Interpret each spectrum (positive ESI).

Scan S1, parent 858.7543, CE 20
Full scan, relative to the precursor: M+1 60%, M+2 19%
(135.1158 7)
(337.2757 9)
(339.2800 8)
(339.2951 11)
(340.2942 7)
(559.4729 32) [C36H63O4+]
(560.4695 10) [C35H62NO4+]
(561.4790 41)
(561.5056 18) [C33H69O6+]
(562.4813 18)
(563.4957 17)
(575.5210 7)
(585.4835 18)
(586.4888 8)
(599.4952 9)
(601.5210 100) [C39H69O4+]
(602.5244 51) [C39H70O4+•]
(841.7367 9)
Likely formula C54H96O6 ([M+NH4]+, ion C54H100NO6+). Likely class: Glycerolipids. Confidence 0.93. Eluted at 502 s.

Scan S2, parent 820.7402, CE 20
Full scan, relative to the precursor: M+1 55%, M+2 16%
(109.0981 6)
(239.2353 8)
(263.2294 5)
(263.2437 5)
(313.2741 10) [C19H37O3+]
(519.4274 7)
(523.4769 69)
(524.4595 14)
(524.4824 17)
(547.4703 100) [C35H63O4+]
(548.4551 15)
(548.4756 57)
(549.4897 12) [C35H65O4+]
(551.5081 5)
(562.4759 6)
(575.4997 94)
(576.5087 43) [C37H68O4+•]
(820.7435 31) [C51H98NO6+ (precursor)]
[M+NH4]+ of TG 48:2, C51H94O6 (rule-based lipid annotation). Eluted at 503 s.

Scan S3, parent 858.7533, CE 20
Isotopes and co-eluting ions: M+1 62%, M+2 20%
(135.1181 9)
(263.2386 9) [C18H31O+]
(339.2910 11) [C21H39O3+]
(559.4774 20)
(561.4884 100) [C36H65O4+]
(562.4824 27) [C35H64NO4+]
(562.5035 24) [C32H68NO6+]
(563.4827 9)
(563.5024 16) [C36H67O4+]
(573.4841 13)
(575.5123 31)
(585.4879 45) [C38H65O4+]
(586.4886 23)
(599.5081 36)
(601.5203 60) [C39H69O4+]
(602.5253 19)
(841.7512 12) [C54H99NO5+•]
(858.7606 36) [C54H100NO6+ (precursor)]
Ion formula C54H100NO6+; adduct and structure open. Likely class: Glycerolipids. Confidence 0.98. Eluted at 498 s.

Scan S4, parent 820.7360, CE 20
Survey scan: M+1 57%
(109.1012 5) [C8H13+]
(211.2058 5) [C14H27O+]
(239.2343 5)
(263.2345 13)
(523.4707 77) [C33H63O4+]
(524.4733 34)
(525.4796 6)
(547.3269 5)
(547.4720 91) [C35H63O4+]
(548.4727 53)
(549.4725 13) [C34H63NO4+•]
(575.5020 100) [C37H67O4+]
(576.4897 17)
(576.5114 37) [C37H68O4+•]
(577.5138 6)
(803.6743 6)
(820.7440 16) [C51H98NO6+ (precursor)]
Lipid: TG 48:2 (C51H94O6, [M+NH4]+). Only the total of carbons and double bonds is known. Eluted at 500 s.

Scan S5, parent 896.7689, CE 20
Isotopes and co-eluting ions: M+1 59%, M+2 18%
(109.1019 7) [C8H13+]
(121.1017 9) [C9H13+]
(135.1173 8) [C10H15+]
(261.2220 17) [C18H29O+]
(263.2376 8) [C18H31O+]
(317.2466 6) [C21H33O2+]
(595.4721 12) [C39H63O4+]
(597.4874 68) [C39H65O4+]
(598.4907 29)
(599.5027 100) [C39H67O4+]
(600.5061 42)
(601.5178 94) [C39H69O4+]
(602.5210 39)
(603.5260 11)
(879.7424 30) [C57H99O6+ loss of NH3]
(880.7455 19)
(881.7439 7)
(896.7682 60) [C57H102NO6+ (precursor)]
triacylglycerol; TG 54:6; C57H98O6; [M+NH4]+. Eluted at 500 s.

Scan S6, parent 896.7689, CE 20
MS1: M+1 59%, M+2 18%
(109.1014 7) [C8H13+]
(121.1018 8) [C9H13+]
(135.1173 8) [C10H15+]
(261.2220 20) [C18H29O+]
(263.2356 7) [C18H31O+]
(317.2470 7) [C21H33O2+]
(595.4719 28) [C39H63O4+]
(596.4750 12)
(597.4860 54) [C39H65O4+]
(598.4907 23)
(599.5032 75) [C39H67O4+]
(600.5063 31)
(601.5188 100) [C39H69O4+]
(602.5220 43)
(603.5276 12)
(879.7396 27) [C57H99O6+ loss of NH3]
(880.7447 19)
(896.7690 53) [C57H102NO6+ (precursor)]
triacylglycerol; TG 54:6; C57H98O6; [M+NH4]+. Sum composition; the individual chains are not resolved. Eluted at 501 s.

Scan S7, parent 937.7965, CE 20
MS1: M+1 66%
(305.2591 40) [C19H33N2O+]
(361.2640 15) [C25H33N2+]
(529.3903 25) [C33H53O5+]
(643.5383 10) [C40H71N2O4+]
(822.2491 10)
(921.7576 56)
(921.7995 21)
(922.7399 34)
(922.7781 100) [C58H102N2O6+•]
Ion formula C59H105N2O6+; adduct and structure open. This ion alone may not settle the call. Confidence 0.94. Eluted at 494 s.

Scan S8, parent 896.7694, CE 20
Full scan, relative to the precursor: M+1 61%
(109.1017 6) [C8H13+]
(121.1009 6) [C9H13+]
(135.1177 6) [C10H15+]
(261.2218 18) [C18H29O+]
(317.2480 6) [C21H33O2+]
(595.4733 44) [C39H63O4+]
(596.4726 21)
(597.4857 25) [C39H65O4+]
(598.4936 11) [C39H66O4+•]
(599.5029 39) [C39H67O4+]
(600.5078 16)
(601.5200 100) [C39H69O4+]
(602.5226 43)
(603.5279 10)
(879.7423 23) [C57H99O6+ loss of NH3]
(880.7469 15) [C57H100O6+•]
(881.7509 5)
(896.7722 43) [C57H102NO6+ (precursor)]
Lipid: TG 54:6 (C57H98O6, [M+NH4]+). Sum composition; the individual chains are not resolved. Eluted at 502 s.

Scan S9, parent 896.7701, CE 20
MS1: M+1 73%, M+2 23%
(109.1018 5) [C8H13+]
(121.1016 5) [C9H13+]
(135.1167 5) [C10H15+]
(261.2207 9) [C18H29O+]
(263.2367 7) [C18H31O+]
(337.2727 4) [C21H37O3+]
(597.4872 45) [C39H65O4+]
(598.4908 18)
(599.5022 100) [C39H67O4+]
(600.5062 42)
(601.5168 53) [C39H69O4+]
(602.5225 19)
(603.5280 5)
(879.7426 21) [C57H99O6+ loss of NH3]
(880.7462 14) [C57H100O6+•]
(881.7484 5)
(896.7689 38) [C57H102NO6+ (precursor)]
[M+NH4]+ of TG 54:6, C57H98O6 (rule-based lipid annotation). Only the total of carbons and double bonds is known. Eluted at 498 s.

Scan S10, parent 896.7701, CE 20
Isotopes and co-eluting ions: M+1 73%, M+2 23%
(109.1014 6) [C8H13+]
(121.1017 6) [C9H13+]
(123.1169 4) [C9H15+]
(135.1174 5) [C10H15+]
(261.2208 11) [C18H29O+]
(263.2362 7) [C18H31O+]
(317.2479 4) [C21H33O2+]
(597.4878 55) [C39H65O4+]
(598.4910 23)
(599.5024 100) [C39H67O4+]
(600.5070 41)
(601.5176 64) [C39H69O4+]
(602.5222 25)
(603.5260 6)
(879.7421 24) [C57H99O6+ loss of NH3]
(880.7462 15) [C57H100O6+•]
(881.7526 5)
(896.7693 43) [C57H102NO6+ (precursor)]
[M+NH4]+ of TG 54:6, C57H98O6 (rule-based lipid annotation). Eluted at 498 s.

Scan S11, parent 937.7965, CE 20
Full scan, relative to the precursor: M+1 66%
(192.1834 39)
(305.2481 100) [C20H33O2+]
(384.3253 31) [C26H42NO+]
(565.4330 61) [C33H59NO6+•]
(591.5301 33) [C33H71N2O6+]
(599.5117 97)
(639.4925 29)
(663.6224 26) [C45H79N2O+]
(871.7112 27)
(879.7556 30) [C56H99N2O5+ loss of C3H6O]
(896.7928 33) [C57H104N2O5+•]
(921.5981 30)
(921.7595 79)
(921.8145 29)
(922.7415 33)
(922.7819 70)
(923.7642 26)
(937.7903 34) [C59H105N2O6+ (precursor)]
Ion formula C59H105N2O6+; adduct and structure open. This ion alone may not settle the call. Confidence 0.98. Eluted at 495 s.

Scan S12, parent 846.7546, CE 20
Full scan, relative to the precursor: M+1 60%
(109.1018 7) [C8H13+]
(263.2371 9) [C18H31O+]
(547.4716 50) [C35H63O4+]
(548.4733 21)
(549.4873 100) [C35H65O4+]
(550.4901 38)
(551.4919 9)
(573.4866 58) [C37H65O4+]
(574.4913 21)
(575.5034 54) [C37H67O4+]
(576.5081 19)
(577.5153 5)
(601.5193 54) [C39H69O4+]
(602.5216 23)
(829.7305 7) [C53H97O6+ loss of NH3]
(846.7527 30) [C53H100NO6+ (precursor)]
Lipid: TG 50:3 (C53H96O6, [M+NH4]+). Only the total of carbons and double bonds is known. Eluted at 502 s.

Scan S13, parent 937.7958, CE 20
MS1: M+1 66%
(149.0081 87) [C4H5O6+]
(336.8264 60)
(361.2726 100) [C23H37O3+]
(540.4484 63)
(590.5511 100) [C38H72NO3+]
(599.4783 63) [C37H63N2O4+]
(632.5679 67)
(666.2278 70)
(921.7109 60)
(921.7722 63)
Ion formula C59H105N2O6+; adduct and structure open. This ion alone may not settle the call. Confidence 0.93. Eluted at 497 s.

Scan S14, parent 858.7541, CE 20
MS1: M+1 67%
(109.1009 11) [C8H13+]
(503.3928 8)
(559.4757 12)
(561.4852 100) [C36H65O4+]
(562.4846 51) [C35H64NO4+]
(563.4991 24)
(564.5157 7)
(575.4922 17) [C36H65NO4+•]
(575.5159 21)
(576.5074 10)
(585.4933 41)
(586.4902 13)
(599.5114 30)
(600.4898 11)
(601.5234 14)
(781.6788 17)
(841.7265 18) [C54H97O6+ loss of NH3]
(858.7642 28) [C54H100NO6+ (precursor)]
Ion formula C54H100NO6+; adduct and structure open. Likely class: Glycerolipids. Confidence 0.98. Eluted at 497 s.

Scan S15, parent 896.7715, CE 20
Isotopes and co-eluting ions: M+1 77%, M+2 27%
(261.2211 6) [C18H29O+]
(263.2362 7) [C18H31O+]
(337.2732 4) [C21H37O3+]
(597.4870 25) [C39H65O4+]
(598.4907 11)
(599.5030 100) [C39H67O4+]
(600.5064 44)
(601.5159 34) [C39H69O4+]
(602.5210 11)
(879.7422 19) [C57H99O6+ loss of NH3]
(880.7462 12)
(896.7686 31) [C57H102NO6+ (precursor)]
triacylglycerol; TG 54:6; C57H98O6; [M+NH4]+. Only the total of carbons and double bonds is known. Eluted at 495 s.

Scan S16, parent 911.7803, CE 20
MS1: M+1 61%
(157.8337 22)
(354.2639 20) [C20H36NO4+]
(598.4337 33) [C36H58N2O5+•]
(599.5086 57)
(893.8062 31)
(911.7808 100) [C57H103N2O6+ (precursor)]
Ion formula C57H103N2O6+; adduct and structure open. This ion alone may not settle the call. Confidence 0.93. Eluted at 495 s.

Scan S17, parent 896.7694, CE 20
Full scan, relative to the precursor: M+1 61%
(109.1010 5) [C8H13+]
(121.1015 6) [C9H13+]
(135.1173 6) [C10H15+]
(147.1173 5) [C11H15+]
(261.2210 18) [C18H29O+]
(317.2477 7) [C21H33O2+]
(595.4698 56) [C39H63O4+]
(596.4710 24)
(597.4805 19)
(598.4888 7)
(599.5031 29) [C39H67O4+]
(600.5059 15)
(601.5175 100) [C39H69O4+]
(602.5217 47)
(603.5269 13)
(879.7385 21) [C57H99O6+ loss of NH3]
(880.7460 16)
(896.7686 48) [C57H102NO6+ (precursor)]
Ion formula C57H102NO6+; adduct and structure open. Likely class: Glycerolipids. Confidence 0.99. Eluted at 503 s.

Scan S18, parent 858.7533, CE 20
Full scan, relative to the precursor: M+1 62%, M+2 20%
(337.2714 13)
(559.4759 34)
(560.4760 11)
(561.4865 82) [C36H65O4+]
(562.4929 28)
(563.4990 23)
(564.5070 10)
(575.5142 15)
(576.4860 20)
(585.4760 17) [C37H63NO4+•]
(585.4995 27)
(586.4931 19) [C38H66O4+•]
(599.5029 18) [C39H67O4+]
(600.5037 10)
(601.5178 100) [C39H69O4+]
(602.5228 46)
(842.7231 11) [C53H96NO6+ loss of CH4]
(858.7531 44) [C54H100NO6+ (precursor)]
Ion formula C54H100NO6+; adduct and structure open. Likely class: Glycerolipids. Confidence 0.99. Eluted at 499 s.

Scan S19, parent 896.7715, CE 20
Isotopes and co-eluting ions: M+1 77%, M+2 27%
(109.1015 4) [C8H13+]
(261.2212 7) [C18H29O+]
(263.2369 7) [C18H31O+]
(337.2737 4) [C21H37O3+]
(597.4881 33) [C39H65O4+]
(598.4913 14)
(599.5034 100) [C39H67O4+]
(600.5064 42)
(601.5172 42) [C39H69O4+]
(602.5221 15)
(879.7442 20) [C57H99O6+ loss of NH3]
(880.7466 13) [C57H100O6+•]
(881.7507 4)
(896.7699 34) [C57H102NO6+ (precursor)]
triacylglycerol; TG 54:6; C57H98O6; [M+NH4]+. Sum composition; the individual chains are not resolved. Eluted at 496 s.

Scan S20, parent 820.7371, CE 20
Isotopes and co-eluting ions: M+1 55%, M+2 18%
(109.1028 7)
(211.2007 5)
(263.2297 6)
(523.4682 81)
(524.4518 8)
(524.4722 20)
(547.4683 100)
(548.4713 42)
(549.4733 8)
(575.5032 100) [C37H67O4+]
(576.5076 39)
(577.4996 4)
(603.5338 5) [C39H71O4+]
(804.6071 7)
(820.7380 22) [C51H98NO6+ (precursor)]
[M+NH4]+ of TG 48:2, C51H94O6 (rule-based lipid annotation). Eluted at 501 s.

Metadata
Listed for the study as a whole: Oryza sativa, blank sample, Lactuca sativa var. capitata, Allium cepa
MS platform: Waters Xevo G2 Q-Tof
Sample metadata: organism: Glycine max; bio material: MAFF:JP27603; biomaterial provider: NARO Genebank; cultivar: Masshokutou; tissue: seed
Study: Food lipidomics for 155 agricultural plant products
